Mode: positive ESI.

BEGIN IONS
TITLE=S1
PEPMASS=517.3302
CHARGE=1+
464.282 100 C26H42NO4S+ (loss of 2 H2O + NH3)
126.023 28
502.232 28
465.285 26
462.265 24
339.271 24 C21H39OS+
208.065 22 C7H14NO4S+
337.255 15
215.179 13 C16H23+
319.243 13
213.164 12 C16H21+
321.254 11
229.157 11 C16H21O+
201.163 10 C15H21+
211.151 10 C13H23S+
503.234 9
354.172 8
225.163 8 C17H21+
243.175 8
227.147 7 C13H23OS+
466.278 7
340.262 6 C23H34NO+
229.191 6 C12H25N2O2+
133.102 6 C10H13+
185.133 6 C14H17+
338.259 6
328.156 6 C16H26NO4S+
161.134 6
END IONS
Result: Taurodeoxycholic acid, CC(CCC(=O)NCCS(=O)(=O)O)C1CCC2C3CCC4CC(O)CCC4(C)C3CC(O)C12C or a close isomer (C26H45NO6S, [M+NH4]+). Class: Steroids and steroid derivatives. Estimated probability 0.93. Eluted at 289 s.
Possible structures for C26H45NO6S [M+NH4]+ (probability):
- Taurodeoxycholic acid, CC(CCC(=O)NCCS(=O)(=O)O)C1CCC2C3CCC4CC(O)CCC4(C)C3CC(O)C12C 48%
- CC(CCC(=O)NCCS(=O)(=O)O)C1CCC2C3C(O)CC4CCCCC4(C)C3CC(O)C12C 10%
- CC(CCC=O)C1CCC2C3CCC4CC(O)(NCCS(=O)(=O)O)CCC4(C)C3CC(O)C12C 8%
- none of these 34%

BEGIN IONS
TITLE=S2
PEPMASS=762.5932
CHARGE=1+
184.073 100 C5H15NO4P+
186.082 10
185.074 10
339.284 7
625.510 7 C34H74O7P+
184.030 5
146.982 4
164.005 4
601.516 2
124.999 2
760.504 2
187.082 2
135.001 2
623.525 2
138.972 2
186.028 2
136.090 2
720.434 2
450.316 2
760.439 1
140.069 1
304.960 1
624.489 1
159.017 1
719.452 1
153.131 1
349.210 1
109.102 1
END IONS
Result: Ion C42H85NO8P+, likely [M+H]+ of C42H84NO8P; structure open. Class: Glycerophospholipids. Estimated probability 0.95. Eluted at 448 s.

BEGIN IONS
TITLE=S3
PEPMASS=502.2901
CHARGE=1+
459.246 100 C21H41NaO7P+ (loss of C2H5N)
339.285 43 C19H40NaO3+
195.003 43 C3H9NaO6P+
460.247 25
441.236 20 C21H39NaO6P+ (loss of C2H7NO)
379.280 10 C21H40NaO4+
120.970 9 C2H2O4P+
340.254 8
464.274 8
461.255 7
445.277 7
340.290 7
350.154 6
460.179 6
465.285 5
445.251 5
212.154 5
442.225 5
184.074 5
475.208 5
126.027 4
104.109 4
190.962 4
380.266 4
215.180 4
145.997 4 C2H6NNaO3P+
145.103 4
294.088 4
END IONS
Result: C23H46NO7P, [M+Na]+: LPE 18:1 or an isomer (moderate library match). Double-bond position and branching are not determined. (lysophosphatidylethanolamine). Eluted at 361 s.

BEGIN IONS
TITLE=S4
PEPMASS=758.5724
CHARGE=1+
184.073 100 C5H15NO4P+
226.954 15
216.923 10
185.080 6 C9H13O4+
758.574 3 precursor
226.919 3
352.900 2
158.965 2
124.999 2
200.943 2
192.918 1
420.893 1
98.988 1
227.951 1
END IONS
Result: Ion C42H81NO8P+, likely [M+H]+ of C42H80NO8P; structure open. Class: Glycerophospholipids. Estimated probability 0.97. Eluted at 578 s.

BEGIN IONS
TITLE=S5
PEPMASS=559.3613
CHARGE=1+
365.316 100 C27H41+
366.320 22
201.157 17
253.194 17 C19H25+
227.180 17 C17H23+
255.207 14
499.277 14
213.165 14 C16H21+
215.182 14
281.225 12 C21H29+
109.102 10
199.148 10 C15H19+
229.194 9 C17H25+
241.198 9
123.114 8
257.222 8
141.021 8
131.086 8 C10H11+
159.120 8
133.104 8
171.112 7
283.233 7
184.070 6
161.137 6
95.088 6
147.121 6
187.135 6
145.102 6 C11H13+
END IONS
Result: The ion is C33H51O7+. Class: Steroids and steroid derivatives. Estimated probability 0.92. Eluted at 377 s.

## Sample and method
Source given for the study: animalia
Acquired on: maXis
Preparation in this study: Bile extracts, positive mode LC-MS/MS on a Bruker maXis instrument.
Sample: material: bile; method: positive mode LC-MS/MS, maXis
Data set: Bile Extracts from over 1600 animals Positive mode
